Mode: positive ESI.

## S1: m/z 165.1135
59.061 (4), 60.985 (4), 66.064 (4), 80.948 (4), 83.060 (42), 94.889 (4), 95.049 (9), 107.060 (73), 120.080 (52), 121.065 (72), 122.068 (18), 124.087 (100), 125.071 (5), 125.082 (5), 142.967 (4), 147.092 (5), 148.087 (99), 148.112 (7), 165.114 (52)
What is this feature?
Ion formula C8H13N4+; adduct and structure open. tR 537 s.

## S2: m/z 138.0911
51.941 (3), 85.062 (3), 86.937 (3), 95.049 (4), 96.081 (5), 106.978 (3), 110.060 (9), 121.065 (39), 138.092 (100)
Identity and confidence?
Ion C8H12NO+, likely [M+H]+ of C8H11NO; structure open. tR 547 s.
Structure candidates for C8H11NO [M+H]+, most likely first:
- m-Tyramine, NCCc1cccc(O)c1 0.35
- Tyramine, NCCc1ccc(O)cc1 0.09
- 2-(1-aminoethenyl)cyclohexa-1,5-dien-1-ol, C=C(N)C1=C(O)C=CCC1 0.06
- other 0.50

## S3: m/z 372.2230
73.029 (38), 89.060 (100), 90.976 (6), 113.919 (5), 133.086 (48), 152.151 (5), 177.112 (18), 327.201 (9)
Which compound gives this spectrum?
Ion C15H34NO9+, likely [M+NH4]+ of C15H30O9; structure open. Likely class: Carboxylic acids and derivatives. tR 549 s.
Structure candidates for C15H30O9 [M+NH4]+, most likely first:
- O=COCCOCCOCCOCCOCCOCCOCCO (in silico) 0.22
- O=C(O)CCOCCOCCOCCOCCOCCOCCO 0.05
- other 0.73

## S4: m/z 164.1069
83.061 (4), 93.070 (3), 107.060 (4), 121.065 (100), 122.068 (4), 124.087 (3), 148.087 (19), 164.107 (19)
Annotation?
Ion formula C10H14NO+; adduct and structure open. tR 566 s.

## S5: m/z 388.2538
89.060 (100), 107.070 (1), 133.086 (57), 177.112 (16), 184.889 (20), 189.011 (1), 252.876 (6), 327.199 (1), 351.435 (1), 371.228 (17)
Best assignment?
[M+NH4]+ of C16H34O9: Octaethylene glycol, OCCOCCOCCOCCOCCOCCOCCOCCO. Likely class: Organooxygen compounds. tR 569 s.
Structure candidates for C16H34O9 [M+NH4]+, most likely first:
- Octaethylene glycol, OCCOCCOCCOCCOCCOCCOCCOCCO 0.91
- other 0.09

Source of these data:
Instrument: Q Exactive
Study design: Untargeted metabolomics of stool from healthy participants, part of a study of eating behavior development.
Sample metadata: run type: blank; method: C18 RP-UHPLC, Q Exactive, positive mode
Dataset: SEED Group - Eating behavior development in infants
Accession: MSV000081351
